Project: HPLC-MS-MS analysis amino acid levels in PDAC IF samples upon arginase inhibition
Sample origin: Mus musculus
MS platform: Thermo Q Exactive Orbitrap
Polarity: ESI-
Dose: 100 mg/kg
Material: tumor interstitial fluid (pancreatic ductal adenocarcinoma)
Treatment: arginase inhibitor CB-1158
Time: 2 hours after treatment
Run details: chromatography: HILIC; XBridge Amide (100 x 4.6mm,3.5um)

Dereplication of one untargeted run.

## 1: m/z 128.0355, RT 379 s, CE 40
57.0344 6 C3H5O- loss of C2HNO2
64.9627 2
67.0189 6 C4H3O- loss of CH3NO2
71.0943 2
82.0303 2 C4H4NO- loss of CH2O2
85.0299 2 C4H5O2- loss of HNCO
86.0250 1 C3H4NO2- loss of C2H2O
124.9832 2
128.0355 100 precursor
-> Ion formula C5H6NO3-; adduct and structure open.

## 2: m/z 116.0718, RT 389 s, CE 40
59.0137 9 C2H3O2- loss of C3H7N
71.0504 5 C4H7O- loss of CH3NO
72.0458 3 C3H6NO- loss of C2H4O
73.0296 6 C3H5O2- loss of C2H5N
74.0250 6 C2H4NO2- loss of C3H6
78.9316 1
82.0273 2
98.0248 3
116.0718 100 precursor
-> Ion formula C5H10NO2-; adduct and structure open. Likely class: Carboxylic acids and derivatives.

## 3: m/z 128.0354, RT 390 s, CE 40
55.0186 2 C3H3O- loss of C2H3NO2
57.0087 1
57.0344 14 C3H5O- loss of C2HNO2
67.0190 15 C4H3O- loss of CH3NO2
82.0304 2 C4H4NO- loss of CH2O2
83.0143 2 C4H3O2- loss of CH3NO
85.0667 2
91.0621 2
128.0355 100 precursor
-> Ion formula C5H6NO3-; adduct and structure open. Likely class: Carboxylic acids and derivatives.

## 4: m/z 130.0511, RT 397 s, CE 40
57.0345 16 C3H5O- loss of C2H3NO2
59.0138 22 C2H3O2- loss of C3H5NO
68.0223 17
86.0616 20 C4H8NO- loss of CO2
88.0408 100 C3H6NO2- loss of C2H2O
130.0509 28 precursor
-> Ion formula C5H8NO3-; adduct and structure open.

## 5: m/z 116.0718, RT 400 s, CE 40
59.0137 12 C2H3O2- loss of C3H7N
71.0507 2 C4H7O- loss of CH3NO
72.0457 2 C3H6NO- loss of C2H4O
72.9887 1
73.0297 6 C3H5O2- loss of C2H5N
74.0249 5 C2H4NO2- loss of C3H6
88.0403 2 C3H6NO2- loss of C2H4
98.0250 3
116.0718 100 precursor
-> Ion formula C5H10NO2-; adduct and structure open. Likely class: Carboxylic acids and derivatives.

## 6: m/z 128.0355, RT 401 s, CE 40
57.0344 3 C3H5O- loss of C2HNO2
67.0189 4 C4H3O- loss of CH3NO2
71.0140 2 C3H3O2- loss of C2H3NO
84.0459 3 C4H6NO- loss of CO2
85.0296 2 C4H5O2- loss of HNCO
128.0356 100 precursor
-> Ion formula C5H6NO3-; adduct and structure open.

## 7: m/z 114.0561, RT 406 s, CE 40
59.0138 4 C2H3O2- loss of C3H5N
86.0250 3 C3H4NO2- loss of C2H4
87.0089 2
114.0562 100 precursor
-> Ion C5H8NO2-, likely [M-H]- of C5H9NO2; structure open.
Possible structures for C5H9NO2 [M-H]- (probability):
- Proline, O=C(O)C1CCCN1 49%
- other 51%

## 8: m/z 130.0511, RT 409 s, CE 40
59.0137 11 C2H3O2- loss of C3H5NO
88.0407 100 C3H6NO2- loss of C2H2O
113.0607 10
130.0510 20 precursor
-> Ion formula C5H8NO3-; adduct and structure open.
